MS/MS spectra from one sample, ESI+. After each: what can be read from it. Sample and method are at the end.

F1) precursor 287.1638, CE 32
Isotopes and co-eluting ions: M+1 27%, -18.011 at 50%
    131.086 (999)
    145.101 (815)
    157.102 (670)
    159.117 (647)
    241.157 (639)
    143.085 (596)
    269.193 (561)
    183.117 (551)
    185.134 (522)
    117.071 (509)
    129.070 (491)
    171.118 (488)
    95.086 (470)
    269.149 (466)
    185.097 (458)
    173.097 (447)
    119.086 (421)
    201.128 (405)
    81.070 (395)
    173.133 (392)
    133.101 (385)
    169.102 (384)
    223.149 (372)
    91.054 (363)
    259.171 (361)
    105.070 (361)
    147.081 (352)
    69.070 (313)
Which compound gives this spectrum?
The ion is C18H23O3+. (p = 0.99). Observed at 565 s.

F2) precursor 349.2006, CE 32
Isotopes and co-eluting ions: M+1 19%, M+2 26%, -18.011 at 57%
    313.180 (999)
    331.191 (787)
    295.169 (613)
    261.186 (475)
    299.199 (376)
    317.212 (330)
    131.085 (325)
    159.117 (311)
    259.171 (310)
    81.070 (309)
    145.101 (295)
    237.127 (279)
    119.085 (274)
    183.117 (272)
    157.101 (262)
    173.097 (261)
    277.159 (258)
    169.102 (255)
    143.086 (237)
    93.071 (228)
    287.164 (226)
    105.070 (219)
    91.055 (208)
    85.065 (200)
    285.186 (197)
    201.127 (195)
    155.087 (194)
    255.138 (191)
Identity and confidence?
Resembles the [M+H-H2O]+ spectrum of Prostaglandin E2 (CCCCCC(O)C=CC1C(O)CC(=O)C1CC=CCCCC(=O)O, m/z 335.2217); the precursor differs by +O -H2. That gives C20H29O5+. The formula is firmer than the structure. Observed at 574 s.

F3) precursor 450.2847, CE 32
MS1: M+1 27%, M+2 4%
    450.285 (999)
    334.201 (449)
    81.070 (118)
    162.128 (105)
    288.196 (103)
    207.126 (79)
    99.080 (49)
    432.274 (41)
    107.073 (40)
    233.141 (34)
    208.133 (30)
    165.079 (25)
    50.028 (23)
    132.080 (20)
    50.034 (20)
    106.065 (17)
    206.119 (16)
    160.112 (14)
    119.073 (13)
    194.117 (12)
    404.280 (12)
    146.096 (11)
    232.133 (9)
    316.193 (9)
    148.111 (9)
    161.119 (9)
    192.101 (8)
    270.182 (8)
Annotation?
Ion formula probably C25H40NO6+. (p = 0.83). Observed at 564 s.

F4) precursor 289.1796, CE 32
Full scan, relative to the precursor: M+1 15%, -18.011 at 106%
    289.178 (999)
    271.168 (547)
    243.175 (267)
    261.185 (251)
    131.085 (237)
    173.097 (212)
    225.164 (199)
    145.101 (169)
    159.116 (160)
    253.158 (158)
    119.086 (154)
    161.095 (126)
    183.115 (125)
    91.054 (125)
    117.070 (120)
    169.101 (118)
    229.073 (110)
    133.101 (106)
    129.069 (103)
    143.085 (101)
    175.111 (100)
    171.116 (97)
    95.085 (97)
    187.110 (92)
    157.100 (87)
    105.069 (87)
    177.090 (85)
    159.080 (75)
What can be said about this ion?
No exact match. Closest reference: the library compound, C=C1C(=O)OC2C1CCC(C)C(CCC(=O)O)C2(C)O ([M+H-2H2O]+ 247.1329), shifted by +42.0470 (+C3H6). Ion formula C18H25O3+. The link is tentative. Observed at 567 s.

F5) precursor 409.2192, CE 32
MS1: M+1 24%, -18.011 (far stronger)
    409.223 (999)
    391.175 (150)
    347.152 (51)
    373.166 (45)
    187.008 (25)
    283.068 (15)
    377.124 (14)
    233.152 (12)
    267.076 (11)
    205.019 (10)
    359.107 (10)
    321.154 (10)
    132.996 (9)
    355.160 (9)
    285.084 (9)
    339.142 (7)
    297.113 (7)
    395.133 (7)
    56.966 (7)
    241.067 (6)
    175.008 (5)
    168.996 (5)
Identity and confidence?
Unassigned. Observed at 566 s.

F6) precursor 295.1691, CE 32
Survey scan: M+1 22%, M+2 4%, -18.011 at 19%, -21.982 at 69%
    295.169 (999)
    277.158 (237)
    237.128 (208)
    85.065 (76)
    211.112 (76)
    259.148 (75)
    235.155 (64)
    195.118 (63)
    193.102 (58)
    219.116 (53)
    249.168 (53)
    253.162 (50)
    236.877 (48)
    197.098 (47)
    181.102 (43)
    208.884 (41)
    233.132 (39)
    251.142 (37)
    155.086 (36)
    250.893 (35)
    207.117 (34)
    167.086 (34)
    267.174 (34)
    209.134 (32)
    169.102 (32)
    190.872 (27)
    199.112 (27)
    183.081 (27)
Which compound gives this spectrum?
The ion is C20H23O2+. (p = 0.99). Observed at 563 s.

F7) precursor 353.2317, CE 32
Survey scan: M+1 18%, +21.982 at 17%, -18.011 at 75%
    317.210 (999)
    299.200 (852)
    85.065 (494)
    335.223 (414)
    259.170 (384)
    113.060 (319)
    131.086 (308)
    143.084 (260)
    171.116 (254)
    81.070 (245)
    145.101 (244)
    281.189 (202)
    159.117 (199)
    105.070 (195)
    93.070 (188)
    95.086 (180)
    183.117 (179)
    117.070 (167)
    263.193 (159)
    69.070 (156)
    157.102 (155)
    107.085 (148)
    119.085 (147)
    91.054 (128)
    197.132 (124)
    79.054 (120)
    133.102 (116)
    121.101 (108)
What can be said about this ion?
The ion is C20H33O5+. (p = 1.00). Observed at 565 s.
Chance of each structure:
  PGI2, CCCCCC(O)C=CC1C(O)CC2OC(=CCCCC(=O)O)CC21 as [M+H]+ (7%)
  PGF3alpha (LMFA03010138), CCC=CCC(O)C=CC1C(O)CC(O)C1CC=CCCCC(=O)O as [M+H]+ (4%)
  20-hydroxy-PGF2alpha (LMFA03010029), O=C(O)CCCC=CCC1C(O)CC(O)C1C=CC(O)CCCCCO as [M+H-H2O]+ (4%)
  none of these (85%)

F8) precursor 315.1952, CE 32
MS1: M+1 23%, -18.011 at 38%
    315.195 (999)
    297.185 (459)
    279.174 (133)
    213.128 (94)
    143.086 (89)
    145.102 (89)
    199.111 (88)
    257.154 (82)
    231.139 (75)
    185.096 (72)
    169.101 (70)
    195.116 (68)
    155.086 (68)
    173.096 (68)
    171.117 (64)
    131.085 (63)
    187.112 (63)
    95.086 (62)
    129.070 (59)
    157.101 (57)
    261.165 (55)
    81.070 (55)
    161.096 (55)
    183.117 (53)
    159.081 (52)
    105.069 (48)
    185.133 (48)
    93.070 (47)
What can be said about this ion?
The ion is C20H27O3+. (p = 1.00). Observed at 569 s.

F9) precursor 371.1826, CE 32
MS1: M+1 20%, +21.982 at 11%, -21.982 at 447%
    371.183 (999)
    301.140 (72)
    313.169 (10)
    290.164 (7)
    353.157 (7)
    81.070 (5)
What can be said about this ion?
The ion is C20H28NaO5+. (p = 0.92). Observed at 566 s.

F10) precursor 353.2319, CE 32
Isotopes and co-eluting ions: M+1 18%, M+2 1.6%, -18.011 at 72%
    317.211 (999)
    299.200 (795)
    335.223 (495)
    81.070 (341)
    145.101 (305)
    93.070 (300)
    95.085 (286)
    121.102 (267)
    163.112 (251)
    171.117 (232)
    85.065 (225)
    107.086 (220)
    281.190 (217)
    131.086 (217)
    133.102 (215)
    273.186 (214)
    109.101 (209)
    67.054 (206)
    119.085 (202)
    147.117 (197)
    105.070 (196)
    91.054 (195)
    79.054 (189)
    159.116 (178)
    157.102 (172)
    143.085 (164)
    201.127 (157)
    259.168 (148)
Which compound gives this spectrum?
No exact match. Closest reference: FA 18:2;O3 ([M+H-H2O]+ 311.2217), shifted by +42.0106 (+C2H2O). Ion formula C20H33O5+. Treat the relationship as a lead only. Observed at 569 s.

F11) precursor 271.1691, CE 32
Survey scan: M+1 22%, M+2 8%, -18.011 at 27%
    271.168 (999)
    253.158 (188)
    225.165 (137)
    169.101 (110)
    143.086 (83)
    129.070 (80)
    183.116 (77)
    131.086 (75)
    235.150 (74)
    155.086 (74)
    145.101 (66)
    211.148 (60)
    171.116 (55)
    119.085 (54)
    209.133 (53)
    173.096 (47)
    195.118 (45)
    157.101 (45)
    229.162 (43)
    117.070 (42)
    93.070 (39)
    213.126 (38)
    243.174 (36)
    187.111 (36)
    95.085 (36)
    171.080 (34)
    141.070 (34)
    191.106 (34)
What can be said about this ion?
The ion is C18H23O2+. (p = 0.99). Observed at 563 s.

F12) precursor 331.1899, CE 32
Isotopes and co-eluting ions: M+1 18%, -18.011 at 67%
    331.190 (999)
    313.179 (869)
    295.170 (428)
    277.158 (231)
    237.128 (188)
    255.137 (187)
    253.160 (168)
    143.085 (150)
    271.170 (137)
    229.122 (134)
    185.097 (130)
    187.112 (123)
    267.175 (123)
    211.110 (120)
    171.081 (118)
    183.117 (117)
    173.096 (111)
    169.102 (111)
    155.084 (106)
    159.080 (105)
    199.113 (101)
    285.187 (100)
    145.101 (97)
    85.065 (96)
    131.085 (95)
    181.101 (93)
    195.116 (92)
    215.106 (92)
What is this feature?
The ion is C20H27O4+. (p = 1.00). Observed at 564 s.

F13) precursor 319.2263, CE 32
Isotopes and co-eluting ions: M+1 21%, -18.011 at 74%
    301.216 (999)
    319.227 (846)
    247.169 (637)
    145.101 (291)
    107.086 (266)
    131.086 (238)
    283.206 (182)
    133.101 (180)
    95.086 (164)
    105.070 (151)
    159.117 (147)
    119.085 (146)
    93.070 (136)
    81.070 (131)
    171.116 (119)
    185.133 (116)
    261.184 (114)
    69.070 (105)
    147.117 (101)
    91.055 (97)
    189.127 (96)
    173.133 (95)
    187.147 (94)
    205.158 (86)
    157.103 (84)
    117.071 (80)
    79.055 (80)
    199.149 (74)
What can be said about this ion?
The ion is C20H31O3+. (p = 1.00). Observed at 573 s.

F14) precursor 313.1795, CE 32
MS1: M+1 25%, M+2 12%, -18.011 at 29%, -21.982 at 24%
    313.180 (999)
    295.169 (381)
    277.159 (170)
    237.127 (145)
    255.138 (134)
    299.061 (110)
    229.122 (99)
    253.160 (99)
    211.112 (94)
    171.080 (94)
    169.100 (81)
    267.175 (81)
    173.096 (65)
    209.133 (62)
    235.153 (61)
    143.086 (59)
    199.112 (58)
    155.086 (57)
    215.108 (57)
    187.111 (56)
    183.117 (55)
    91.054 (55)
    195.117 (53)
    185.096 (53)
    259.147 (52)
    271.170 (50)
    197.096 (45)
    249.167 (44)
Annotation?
The ion is C20H25O3+. (p = 0.99). Observed at 570 s.

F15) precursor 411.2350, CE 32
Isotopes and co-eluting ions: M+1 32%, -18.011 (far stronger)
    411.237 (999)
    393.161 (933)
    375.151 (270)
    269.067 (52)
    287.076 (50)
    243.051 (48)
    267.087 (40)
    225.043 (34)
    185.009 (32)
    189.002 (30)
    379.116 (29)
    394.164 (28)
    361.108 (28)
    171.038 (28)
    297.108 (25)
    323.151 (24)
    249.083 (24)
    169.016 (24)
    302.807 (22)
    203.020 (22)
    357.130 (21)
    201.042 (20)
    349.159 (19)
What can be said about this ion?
Unknown. Observed at 570 s.

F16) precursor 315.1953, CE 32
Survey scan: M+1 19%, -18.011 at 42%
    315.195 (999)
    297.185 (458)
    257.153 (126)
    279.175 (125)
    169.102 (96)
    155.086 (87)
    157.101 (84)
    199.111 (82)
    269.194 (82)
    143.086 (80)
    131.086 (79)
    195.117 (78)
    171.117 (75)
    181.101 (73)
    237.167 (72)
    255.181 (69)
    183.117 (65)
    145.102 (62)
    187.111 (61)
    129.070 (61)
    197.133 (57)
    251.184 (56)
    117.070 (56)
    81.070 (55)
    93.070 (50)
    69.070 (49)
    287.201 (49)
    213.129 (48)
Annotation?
The ion is C20H27O3+. (p = 1.00). Observed at 564 s.

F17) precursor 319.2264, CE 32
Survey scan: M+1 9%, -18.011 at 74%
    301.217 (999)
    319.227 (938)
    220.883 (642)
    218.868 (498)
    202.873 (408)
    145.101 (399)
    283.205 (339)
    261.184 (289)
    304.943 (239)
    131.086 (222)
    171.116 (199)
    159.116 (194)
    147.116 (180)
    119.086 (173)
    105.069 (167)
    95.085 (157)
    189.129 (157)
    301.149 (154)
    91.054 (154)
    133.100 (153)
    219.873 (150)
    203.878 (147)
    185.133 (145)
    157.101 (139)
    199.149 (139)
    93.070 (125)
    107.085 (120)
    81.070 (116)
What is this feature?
The ion is C20H31O3+. (p = 1.00). Observed at 566 s.
Chance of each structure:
  PGB1, CCCCCC(O)C=CC1=C(CCCCCCC(=O)O)C(=O)CC1 as [M+H-H2O]+ (45%)
  alprostadil, CCCCCC(O)C=CC1C(O)CC(=O)C1CCCCCCC(=O)O as [M+H-2H2O]+ (12%)
  CCCCCC(O)C=CC1=C(CCCCCCC(=O)O)CCC1=O as [M+H-H2O]+ (10%)
  CCCCCC1C(=O)C=CC1C=CC(O)CCCCCCC(=O)O as [M+H-H2O]+ (4%)
  CCCCCC1=C(C=CC(O)CCCCCCC(=O)O)C(=O)CC1 as [M+H-H2O]+ (3%)
  none of these (26%)

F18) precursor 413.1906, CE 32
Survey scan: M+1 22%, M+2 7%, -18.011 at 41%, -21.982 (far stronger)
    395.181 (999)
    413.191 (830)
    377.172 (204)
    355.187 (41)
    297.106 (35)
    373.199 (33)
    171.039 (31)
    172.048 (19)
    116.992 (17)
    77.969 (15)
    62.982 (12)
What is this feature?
Unassigned. Observed at 571 s.

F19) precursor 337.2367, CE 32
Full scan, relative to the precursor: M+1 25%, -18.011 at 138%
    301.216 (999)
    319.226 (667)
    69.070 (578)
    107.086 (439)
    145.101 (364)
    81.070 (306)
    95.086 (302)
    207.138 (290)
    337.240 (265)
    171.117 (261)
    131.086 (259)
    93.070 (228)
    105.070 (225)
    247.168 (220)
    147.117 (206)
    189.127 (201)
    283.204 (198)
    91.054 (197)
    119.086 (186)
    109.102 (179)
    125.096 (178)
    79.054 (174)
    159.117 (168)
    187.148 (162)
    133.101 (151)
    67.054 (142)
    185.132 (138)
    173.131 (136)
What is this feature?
The ion is C20H33O4+. (p = 1.00). Observed at 573 s.

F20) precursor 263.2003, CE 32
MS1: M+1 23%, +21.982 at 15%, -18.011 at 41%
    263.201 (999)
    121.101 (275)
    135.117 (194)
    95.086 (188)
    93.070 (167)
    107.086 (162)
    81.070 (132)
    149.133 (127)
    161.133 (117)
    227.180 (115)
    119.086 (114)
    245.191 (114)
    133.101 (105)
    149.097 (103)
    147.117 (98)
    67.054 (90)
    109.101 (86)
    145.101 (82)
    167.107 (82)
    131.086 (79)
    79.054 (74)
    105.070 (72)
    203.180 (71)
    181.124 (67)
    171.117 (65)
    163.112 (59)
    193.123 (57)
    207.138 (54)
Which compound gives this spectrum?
The ion is C17H27O2+. (p = 1.00). Observed at 571 s.

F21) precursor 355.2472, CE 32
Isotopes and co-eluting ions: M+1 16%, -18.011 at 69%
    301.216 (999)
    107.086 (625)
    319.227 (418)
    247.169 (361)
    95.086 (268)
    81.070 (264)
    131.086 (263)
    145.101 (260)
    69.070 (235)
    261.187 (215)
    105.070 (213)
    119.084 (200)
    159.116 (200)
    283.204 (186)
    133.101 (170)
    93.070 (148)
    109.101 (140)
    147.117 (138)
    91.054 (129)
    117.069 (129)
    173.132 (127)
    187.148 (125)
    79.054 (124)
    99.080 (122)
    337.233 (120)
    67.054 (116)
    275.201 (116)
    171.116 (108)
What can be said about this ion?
The ion is C20H35O5+. (p = 1.00). Observed at 573 s.
Chance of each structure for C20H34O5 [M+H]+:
  CC1CCC2(CO)C(C(=O)O)=CCCC2C1(C)CCC(CO)CCO (6%)
  dinoprost, CCCCCC(O)C=CC1C(O)CC(O)C1CC=CCCCC(=O)O (5%)
  none of these (89%)

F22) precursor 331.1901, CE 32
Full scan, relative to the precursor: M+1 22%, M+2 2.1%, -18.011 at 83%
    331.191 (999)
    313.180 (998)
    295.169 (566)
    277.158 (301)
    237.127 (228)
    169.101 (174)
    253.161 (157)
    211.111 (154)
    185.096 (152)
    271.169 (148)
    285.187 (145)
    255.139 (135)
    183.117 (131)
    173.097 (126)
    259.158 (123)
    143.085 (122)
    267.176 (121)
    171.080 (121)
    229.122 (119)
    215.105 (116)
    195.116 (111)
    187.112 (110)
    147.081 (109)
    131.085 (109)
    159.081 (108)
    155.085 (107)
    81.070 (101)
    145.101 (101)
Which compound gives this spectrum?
The ion is C20H27O4+. (p = 1.00). Observed at 569 s.

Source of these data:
Source: Homo sapiens
MS platform: Thermo Q Exactive HF-X Orbitrap
Clinical group: normal semen quality
Birth outcome: Not-live birth
Material: seminal plasma
This injection: chromatography: Reversed phase; Acquity UPLC HSS T3 C18 (100 x 2.1mm, 1.8um)
Study: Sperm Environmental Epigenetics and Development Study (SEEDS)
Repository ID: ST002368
